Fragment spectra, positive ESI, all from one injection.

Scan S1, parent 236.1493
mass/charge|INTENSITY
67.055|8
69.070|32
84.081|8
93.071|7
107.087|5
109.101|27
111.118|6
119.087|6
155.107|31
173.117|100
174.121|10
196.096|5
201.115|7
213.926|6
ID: Main product ions: 173.117 C9H17O3+, 69.070 C5H9+. Ion C10H22NO5+, likely [M+NH4]+ of C10H18O5; structure open. (p = 0.97). tR 2.6 min.
Ranked candidates for C10H18O5 [M+NH4]+: 0.24 2-Hydroxydecanedioic acid, O=C(O)CCCCCCCC(O)C(=O)O; 0.76 not listed

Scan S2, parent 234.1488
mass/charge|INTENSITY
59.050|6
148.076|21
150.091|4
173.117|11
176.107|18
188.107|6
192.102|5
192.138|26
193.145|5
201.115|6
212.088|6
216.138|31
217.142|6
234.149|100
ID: Fragments: 216.138 C14H18NO+, 192.138 C12H18NO+, 148.076 C9H10NO+. Composition C14H20NO2+; not identified further. (p = 0.97). tR 2.6 min.

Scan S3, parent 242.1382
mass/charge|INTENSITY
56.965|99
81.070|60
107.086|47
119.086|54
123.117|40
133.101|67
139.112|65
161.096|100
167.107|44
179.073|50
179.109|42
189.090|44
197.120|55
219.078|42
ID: Fragment formulas: 161.096 C11H13O+, 139.112 C9H15O+, 133.101 C10H13+, 81.070 C6H9+. Composition C12H20NO4+; not identified further. Likely class: Carboxylic acids and derivatives. (p = 1.00). tR 2.7 min.

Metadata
Organism or sample type: Mus musculus
Instrument: Q-Exactive
Preparation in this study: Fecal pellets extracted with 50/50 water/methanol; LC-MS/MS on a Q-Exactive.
Sample: dose: 4 weeks; genotype: LDLR knockout; material: feces; time: collection 3; cage: 11; medium: high-fat diet; extract: 50/50 water/methanol; treatment: room air control; latitude and longitude as deposited: 32.84 N, 117.26 W; setting: On counter
Study: Mouse Fecal Metabolites
Keywords: Mouse, Fecal, Feces
